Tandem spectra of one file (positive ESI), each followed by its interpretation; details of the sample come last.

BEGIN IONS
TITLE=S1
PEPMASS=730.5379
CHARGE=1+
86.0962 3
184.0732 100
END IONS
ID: The ion is C40H77NO8P+. Likely class: Glycerophospholipids. Confidence 1.00. It comes off at 8.8 min. CE 30.
Peaks: 184.0732 = C5H15NO4P+

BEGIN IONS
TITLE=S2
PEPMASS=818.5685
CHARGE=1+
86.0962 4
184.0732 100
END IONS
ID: Likely formula C47H80NO8P ([M+H]+, ion C47H81NO8P+). Likely class: Glycerophospholipids. Confidence 0.94. It comes off at 8.8 min. CE 30.
Peaks: 184.0732 = C5H15NO4P+

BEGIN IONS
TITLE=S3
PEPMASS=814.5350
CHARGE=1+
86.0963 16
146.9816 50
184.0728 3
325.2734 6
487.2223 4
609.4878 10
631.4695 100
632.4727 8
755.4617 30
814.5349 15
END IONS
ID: Likely formula C45H78NO8P ([M+Na]+, ion C45H78NNaO8P+). Likely class: Glycerophospholipids. Confidence 0.99. It comes off at 8.8 min. CE 30.
Peaks: 814.5349 = C45H78NNaO8P+ precursor; 755.4617 = C42H69NaO8P+; 609.4878 = C40H65O4+; 325.2734 = C20H37O3+; 146.9816 = C2H5NaO4P+; 86.0963 = C5H12N+

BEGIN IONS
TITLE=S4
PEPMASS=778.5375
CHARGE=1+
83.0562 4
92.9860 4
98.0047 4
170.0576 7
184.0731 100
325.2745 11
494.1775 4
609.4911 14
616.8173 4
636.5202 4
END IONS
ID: [M+H]+ of PC 36:6, C44H76NO8P (rule-based lipid annotation). It comes off at 8.8 min. CE 30.
Peaks: 184.0731 = C5H15NO4P+; 170.0576 = C4H13NO4P+

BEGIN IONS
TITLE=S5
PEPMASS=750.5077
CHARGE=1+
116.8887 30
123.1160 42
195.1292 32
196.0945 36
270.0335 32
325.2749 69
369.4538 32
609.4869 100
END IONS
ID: [M+H]+ of PE 37:6, C42H72NO8P (rule-based lipid annotation). It comes off at 8.8 min. CE 30.
Peaks: 609.4869 = C40H65O4+; 325.2749 = C23H35N+•; 123.1160 = C9H15+

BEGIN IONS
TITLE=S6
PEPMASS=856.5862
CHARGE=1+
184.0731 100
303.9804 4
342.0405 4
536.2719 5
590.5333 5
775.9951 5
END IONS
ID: Lipid: PC 42:9 (C50H82NO8P, [M+H]+). Only the total of carbons and double bonds is known. It comes off at 8.8 min. CE 30.
Peaks: 184.0731 = C5H15NO4P+

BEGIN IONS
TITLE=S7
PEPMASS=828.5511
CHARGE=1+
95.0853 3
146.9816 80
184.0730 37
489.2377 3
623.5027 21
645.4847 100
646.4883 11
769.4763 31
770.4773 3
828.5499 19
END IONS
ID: Likely formula C46H80NO8P ([M+Na]+, ion C46H80NNaO8P+). Likely class: Glycerophospholipids. Confidence 0.96. It comes off at 8.8 min. CE 30.
Peaks: 828.5499 = C46H80NNaO8P+ precursor; 769.4763 = C43H71NaO8P+; 623.5027 = C41H67O4+; 146.9816 = C2H5NaO4P+

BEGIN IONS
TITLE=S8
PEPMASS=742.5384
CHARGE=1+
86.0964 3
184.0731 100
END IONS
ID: Likely formula C41H76NO8P ([M+H]+, ion C41H77NO8P+). Confidence 0.98. It comes off at 8.8 min. CE 30.
Peaks: 184.0731 = C5H15NO4P+

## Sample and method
Sample origin: Caenorhabditis elegans
Acquired on: Thermo Orbitrap ID-X Tribrid
Time: day 1 adult
Material: whole worms (day 1 adults)
Method: positive mode lipidomics, C18
Genotype: wild type
Medium: NGM plates with OP50, 51 mM NaCl
Sample metadata: sample source: C.Elegans tissue
Data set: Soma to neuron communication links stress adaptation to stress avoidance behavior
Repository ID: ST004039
